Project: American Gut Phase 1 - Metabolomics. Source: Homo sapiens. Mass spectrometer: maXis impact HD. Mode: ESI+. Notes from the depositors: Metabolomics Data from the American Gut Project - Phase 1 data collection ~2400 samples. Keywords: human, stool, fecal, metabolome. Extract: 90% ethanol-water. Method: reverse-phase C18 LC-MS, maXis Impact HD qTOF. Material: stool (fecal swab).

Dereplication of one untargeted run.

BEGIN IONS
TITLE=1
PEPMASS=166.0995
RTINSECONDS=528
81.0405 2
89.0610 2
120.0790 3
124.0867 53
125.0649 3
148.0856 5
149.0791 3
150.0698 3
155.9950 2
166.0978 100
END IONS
Unassigned.

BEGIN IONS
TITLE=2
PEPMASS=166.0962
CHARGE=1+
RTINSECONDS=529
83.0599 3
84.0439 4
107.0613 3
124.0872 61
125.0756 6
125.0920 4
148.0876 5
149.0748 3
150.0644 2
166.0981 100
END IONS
Ion C8H12N3O+, likely [M+H]+ of C8H11N3O; structure open.
Chance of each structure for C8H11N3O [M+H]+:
  0.05 N-(4,6-dimethylpyrimidin-2-yl)acetamide, CC(=O)Nc1nc(C)cc(C)n1
  0.05 N-(2,5-dimethylpyrimidin-4-yl)acetamide, CC(=O)Nc1nc(C)ncc1C (in silico)
  0.90 other
Peaks:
  83.0599: C4H7N2+ loss of C4H5NO
  84.0439: C4H6NO+ loss of C4H6N2
  107.0613: C6H7N2+ loss of C2H5NO
  124.0872: C6H10N3+ loss of C2H2O
  148.0876: C8H10N3+ loss of H2O
  166.0981: C8H12N3O+ (precursor)

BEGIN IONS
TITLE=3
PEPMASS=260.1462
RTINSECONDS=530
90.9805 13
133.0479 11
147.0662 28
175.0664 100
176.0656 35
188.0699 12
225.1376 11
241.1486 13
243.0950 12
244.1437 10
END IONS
Not annotated.

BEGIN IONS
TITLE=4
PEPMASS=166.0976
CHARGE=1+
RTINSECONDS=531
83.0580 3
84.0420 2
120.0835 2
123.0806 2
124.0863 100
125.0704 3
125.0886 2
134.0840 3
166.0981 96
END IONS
Ion C8H12N3O+, likely [M+H]+ of C8H11N3O; structure open.
Chance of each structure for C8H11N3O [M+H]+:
  0.05 N-(4,6-dimethylpyrimidin-2-yl)acetamide, CC(=O)Nc1nc(C)cc(C)n1
  0.05 N-(2,5-dimethylpyrimidin-4-yl)acetamide, CC(=O)Nc1nc(C)ncc1C (in silico)
  0.90 other
Peaks:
  124.0863: C6H10N3+ loss of C2H2O
  166.0981: C8H12N3O+ (precursor)

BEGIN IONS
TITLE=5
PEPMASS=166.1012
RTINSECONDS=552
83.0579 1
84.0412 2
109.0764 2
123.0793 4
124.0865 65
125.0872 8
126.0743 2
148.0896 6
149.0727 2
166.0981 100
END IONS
Unknown.

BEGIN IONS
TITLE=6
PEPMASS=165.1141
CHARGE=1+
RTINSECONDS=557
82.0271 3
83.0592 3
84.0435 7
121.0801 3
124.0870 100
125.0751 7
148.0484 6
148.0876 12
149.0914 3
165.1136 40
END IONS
Ion formula C8H13N4+; adduct and structure open.
Peaks:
  124.0870: C6H10N3+ loss of C2H3N
  148.0876: C8H10N3+ loss of NH3
  165.1136: C8H13N4+ (precursor)
